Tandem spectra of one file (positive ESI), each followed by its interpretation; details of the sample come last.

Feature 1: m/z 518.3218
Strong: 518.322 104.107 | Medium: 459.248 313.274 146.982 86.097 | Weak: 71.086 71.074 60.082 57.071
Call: Fragment formulas: 146.982 C2H5NaO4P+, 104.107 C5H14NO+, 86.097 C5H12N+. LPC 16:0, C24H50NO7P, [M+Na]+ (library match). It comes off at 11.0 min.

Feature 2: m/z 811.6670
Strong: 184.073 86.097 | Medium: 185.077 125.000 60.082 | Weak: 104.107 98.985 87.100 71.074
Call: Level 3: SM 42:3;O2 | C47H91N2O6P | [M+H]+. Sum composition; the individual chains are not resolved. It comes off at 11.0 min.

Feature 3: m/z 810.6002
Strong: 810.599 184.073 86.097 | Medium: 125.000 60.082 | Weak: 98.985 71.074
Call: Fragments are those of a phosphatidylcholine. Mass fits PC 38:4, C46H84NO8P, as [M+H]+. Only the total of carbons and double bonds is known. It comes off at 11.0 min.

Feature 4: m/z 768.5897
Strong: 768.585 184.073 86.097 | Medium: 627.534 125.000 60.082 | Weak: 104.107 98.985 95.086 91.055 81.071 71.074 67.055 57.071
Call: Assigned ions: 184.073 C5H15NO4P+, 86.097 C5H12N+. Lipid: PC O-36:4 (C44H82NO7P, [M+H]+). Only the total of carbons and double bonds is known. It comes off at 11.0 min.

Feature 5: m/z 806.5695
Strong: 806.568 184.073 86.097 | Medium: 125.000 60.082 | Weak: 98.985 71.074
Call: Lipid: PC 38:6 (C46H80NO8P, [M+H]+). Sum composition; the individual chains are not resolved. It comes off at 11.0 min.

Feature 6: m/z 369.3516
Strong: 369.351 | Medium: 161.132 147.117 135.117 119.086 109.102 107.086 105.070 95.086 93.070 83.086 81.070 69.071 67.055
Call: Composition C27H45+; not identified further. It comes off at 11.1 min.
Candidates, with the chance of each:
- Cholestan-3-One, CC(C)CCCC(C)C1CCC2C3CCC4CC(=O)CCC4(C)C3CCC12C as [M+H-H2O]+, p=18%
- 5-beta-cholestan-3-beta,6-beta-diol, CC(C)CCCC(C)C1CCC2C3CC(O)C4CC(O)CCC4(C)C3CCC12C as [M+H-2H2O]+, p=7%
- 5beta-cholestane-3alpha,7alpha-diol, CC(C)CCCC(C)C1CCC2C3C(O)CC4CC(O)CCC4(C)C3CCC12C as [M+H-2H2O]+, p=6%
- 5alpha-Hydroxycholesterol, CC(C)CCCC(C)C1CCC2C3CCC4(O)CC(O)CCC4(C)C3CCC12C as [M+H-2H2O]+, p=6%
- CC(C)CCCC(C)C1CCC2C3CCC4CC(O)CC(O)C4(C)C3CCC12C as [M+H-2H2O]+, p=5%
- none of these, p=58%

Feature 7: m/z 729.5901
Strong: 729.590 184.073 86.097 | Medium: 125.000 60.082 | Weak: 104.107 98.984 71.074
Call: sphingomyelin; SM 36:2;O2; C41H81N2O6P; [M+H]+. Sum composition; the individual chains are not resolved. It comes off at 11.1 min.

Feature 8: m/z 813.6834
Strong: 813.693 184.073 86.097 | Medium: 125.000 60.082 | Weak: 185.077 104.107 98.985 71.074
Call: SM 42:2;O2, C47H93N2O6P, [M+H]+; sphingomyelin by its class-specific fragments. Only the total of carbons and double bonds is known. It comes off at 11.1 min.

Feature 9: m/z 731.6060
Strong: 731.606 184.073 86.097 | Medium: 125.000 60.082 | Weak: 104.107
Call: sphingomyelin; SM 36:1;O2; C41H83N2O6P; [M+H]+. Sum composition; the individual chains are not resolved. It comes off at 11.1 min.

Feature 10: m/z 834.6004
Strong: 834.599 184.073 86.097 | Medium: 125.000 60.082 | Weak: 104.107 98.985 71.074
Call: Lipid: PC 40:6 (C48H84NO8P, [M+H]+). It comes off at 11.1 min.

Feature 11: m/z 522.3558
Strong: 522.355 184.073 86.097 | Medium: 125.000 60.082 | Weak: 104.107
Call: lysophosphatidylcholine; LPC 18:1; C26H52NO7P; [M+H]+. Double-bond position and branching are not determined. It comes off at 11.1 min.

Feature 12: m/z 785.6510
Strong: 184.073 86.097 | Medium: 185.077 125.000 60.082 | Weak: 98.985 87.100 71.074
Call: Peaks explained: 184.073 C5H15NO4P+, 125.000 C2H6O4P+, 86.097 C5H12N+, 60.082 C3H10N+. Lipid: SM 40:2;O2 (C45H89N2O6P, [M+H]+). Sum composition; the individual chains are not resolved. It comes off at 11.1 min.

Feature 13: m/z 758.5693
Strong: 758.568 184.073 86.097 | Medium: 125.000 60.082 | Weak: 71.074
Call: Fragment formulas: 184.073 C5H15NO4P+, 125.000 C2H6O4P+, 86.097 C5H12N+. [M+H]+ of PC 34:2, C42H80NO8P (rule-based lipid annotation). It comes off at 11.1 min.

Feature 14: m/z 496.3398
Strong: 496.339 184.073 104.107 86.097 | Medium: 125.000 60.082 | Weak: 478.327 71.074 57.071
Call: LPC 16:0, C24H50NO7P, [M+H]+; lysophosphatidylcholine by its class-specific fragments. It comes off at 11.1 min.

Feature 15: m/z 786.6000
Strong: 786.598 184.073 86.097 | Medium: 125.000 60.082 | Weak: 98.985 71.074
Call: Assigned ions: 184.073 C5H15NO4P+, 125.000 C2H6O4P+, 86.097 C5H12N+, 60.082 C3H10N+. PC 36:2, C44H84NO8P, [M+H]+; phosphatidylcholine by its class-specific fragments. Sum composition; the individual chains are not resolved. It comes off at 11.1 min.

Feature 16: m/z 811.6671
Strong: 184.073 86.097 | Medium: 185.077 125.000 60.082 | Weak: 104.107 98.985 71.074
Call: Level 3: SM 42:3;O2 | C47H91N2O6P | [M+H]+. Sum composition; the individual chains are not resolved. It comes off at 11.1 min.

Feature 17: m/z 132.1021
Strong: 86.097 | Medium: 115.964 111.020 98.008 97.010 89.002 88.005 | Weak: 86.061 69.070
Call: Ion C6H14NO2+, likely [M+H]+ of C6H13NO2; structure open. It comes off at 11.1 min.
Candidates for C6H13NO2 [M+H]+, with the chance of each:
- Leucine, CC(C)CC(N)C(=O)O, p=13%
- Isoleucine, CCC(C)C(N)C(=O)O, p=6%
- Norleucine, CCCCC(N)C(=O)O, p=4%
- none of these, p=77%

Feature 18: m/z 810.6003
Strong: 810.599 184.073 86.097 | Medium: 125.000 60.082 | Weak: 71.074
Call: Fragments: 184.073 C5H15NO4P+, 125.000 C2H6O4P+, 86.097 C5H12N+, 60.082 C3H10N+. Fragments are those of a phosphatidylcholine. Mass fits PC 38:4, C46H84NO8P, as [M+H]+. Sum composition; the individual chains are not resolved. It comes off at 11.1 min.

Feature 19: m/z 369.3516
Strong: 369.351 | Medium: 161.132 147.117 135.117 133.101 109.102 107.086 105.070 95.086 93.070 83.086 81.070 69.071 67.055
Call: Composition C27H45+; not identified further. It comes off at 11.2 min.
Candidates, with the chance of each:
- Cholestan-3-One, CC(C)CCCC(C)C1CCC2C3CCC4CC(=O)CCC4(C)C3CCC12C as [M+H-H2O]+, p=18%
- 5-beta-cholestan-3-beta,6-beta-diol, CC(C)CCCC(C)C1CCC2C3CC(O)C4CC(O)CCC4(C)C3CCC12C as [M+H-2H2O]+, p=7%
- 5beta-cholestane-3alpha,7alpha-diol, CC(C)CCCC(C)C1CCC2C3C(O)CC4CC(O)CCC4(C)C3CCC12C as [M+H-2H2O]+, p=6%
- 5alpha-Hydroxycholesterol, CC(C)CCCC(C)C1CCC2C3CCC4(O)CC(O)CCC4(C)C3CCC12C as [M+H-2H2O]+, p=6%
- CC(C)CCCC(C)C1CCC2C3CCC4CC(O)CC(O)C4(C)C3CCC12C as [M+H-2H2O]+, p=5%
- none of these, p=58%

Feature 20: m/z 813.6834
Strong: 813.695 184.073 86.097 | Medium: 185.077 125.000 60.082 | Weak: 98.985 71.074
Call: sphingomyelin; SM 42:2;O2; C47H93N2O6P; [M+H]+. It comes off at 11.2 min.

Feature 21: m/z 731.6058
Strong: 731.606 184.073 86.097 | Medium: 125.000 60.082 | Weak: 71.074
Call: Level 3: SM 36:1;O2 | C41H83N2O6P | [M+H]+. Sum composition; the individual chains are not resolved. It comes off at 11.2 min.

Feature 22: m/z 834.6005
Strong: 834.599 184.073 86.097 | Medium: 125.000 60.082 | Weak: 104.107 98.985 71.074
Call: Peaks explained: 184.073 C5H15NO4P+, 125.000 C2H6O4P+, 86.097 C5H12N+, 60.082 C3H10N+. Level 3: PC 40:6 | C48H84NO8P | [M+H]+. It comes off at 11.2 min.

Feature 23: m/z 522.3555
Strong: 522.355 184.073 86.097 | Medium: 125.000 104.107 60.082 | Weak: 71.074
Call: Peaks explained: 184.073 C5H15NO4P+, 86.097 C5H12N+. [M+H]+ of LPC 18:1, C26H52NO7P (rule-based lipid annotation). It comes off at 11.2 min.

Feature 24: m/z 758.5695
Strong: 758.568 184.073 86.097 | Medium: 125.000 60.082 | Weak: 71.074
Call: Lipid: PC 34:2 (C42H80NO8P, [M+H]+). It comes off at 11.2 min.

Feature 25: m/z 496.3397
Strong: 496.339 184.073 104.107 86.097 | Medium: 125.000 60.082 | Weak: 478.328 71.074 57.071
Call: Main product ions: 184.073 C5H15NO4P+, 104.107 C5H14NO+. [M+H]+ of LPC 16:0, C24H50NO7P (rule-based lipid annotation). It comes off at 11.2 min.

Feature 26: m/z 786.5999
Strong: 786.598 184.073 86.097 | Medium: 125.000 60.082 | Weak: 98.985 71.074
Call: Lipid: PC 36:2 (C44H84NO8P, [M+H]+). It comes off at 11.2 min.

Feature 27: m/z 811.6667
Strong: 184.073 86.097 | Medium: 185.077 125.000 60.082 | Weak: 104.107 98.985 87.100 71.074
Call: Level 3: SM 42:3;O2 | C47H91N2O6P | [M+H]+. It comes off at 11.2 min.

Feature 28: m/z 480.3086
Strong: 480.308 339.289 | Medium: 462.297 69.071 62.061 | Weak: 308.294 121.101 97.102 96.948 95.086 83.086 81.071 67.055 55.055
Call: Fragments are those of a lysophosphatidylethanolamine. Mass fits LPE 18:1, C23H46NO7P, as [M+H]+. The chain is known only by its carbons and double bonds. It comes off at 11.2 min.

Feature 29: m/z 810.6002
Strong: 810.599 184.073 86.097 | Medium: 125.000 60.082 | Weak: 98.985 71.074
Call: Fragment formulas: 184.073 C5H15NO4P+, 125.000 C2H6O4P+, 86.097 C5H12N+. Level 3: PC 38:4 | C46H84NO8P | [M+H]+. It comes off at 11.2 min.

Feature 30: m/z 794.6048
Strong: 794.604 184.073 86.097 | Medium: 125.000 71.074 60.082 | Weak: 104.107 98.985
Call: [M+H]+ of PC O-38:5, C46H84NO7P (rule-based lipid annotation). It comes off at 11.2 min.

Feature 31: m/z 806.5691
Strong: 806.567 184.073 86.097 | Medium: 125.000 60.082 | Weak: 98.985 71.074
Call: Peaks explained: 184.073 C5H15NO4P+, 86.097 C5H12N+. PC 38:6, C46H80NO8P, [M+H]+; phosphatidylcholine by its class-specific fragments. It comes off at 11.2 min.

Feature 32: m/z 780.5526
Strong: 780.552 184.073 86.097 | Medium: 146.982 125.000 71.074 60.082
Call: Composition C42H80NNaO8P+; not identified further. Likely class: Glycerophospholipids. This ion alone may not settle the call. It comes off at 11.2 min.

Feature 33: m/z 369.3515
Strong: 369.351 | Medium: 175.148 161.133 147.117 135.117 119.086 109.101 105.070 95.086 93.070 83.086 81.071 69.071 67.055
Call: Composition C27H45+; not identified further. It comes off at 11.2 min.
Candidates, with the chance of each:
- Cholestan-3-One, CC(C)CCCC(C)C1CCC2C3CCC4CC(=O)CCC4(C)C3CCC12C as [M+H-H2O]+, p=18%
- 5-beta-cholestan-3-beta,6-beta-diol, CC(C)CCCC(C)C1CCC2C3CC(O)C4CC(O)CCC4(C)C3CCC12C as [M+H-2H2O]+, p=7%
- 5beta-cholestane-3alpha,7alpha-diol, CC(C)CCCC(C)C1CCC2C3C(O)CC4CC(O)CCC4(C)C3CCC12C as [M+H-2H2O]+, p=6%
- 5alpha-Hydroxycholesterol, CC(C)CCCC(C)C1CCC2C3CCC4(O)CC(O)CCC4(C)C3CCC12C as [M+H-2H2O]+, p=6%
- CC(C)CCCC(C)C1CCC2C3CCC4CC(O)CC(O)C4(C)C3CCC12C as [M+H-2H2O]+, p=5%
- none of these, p=58%

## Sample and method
Organism: Homo sapiens
Study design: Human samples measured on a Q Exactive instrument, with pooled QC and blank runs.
Method: Q Exactive
Project: data grenoble-08-06-2020-blabla
Tags: chu
MassIVE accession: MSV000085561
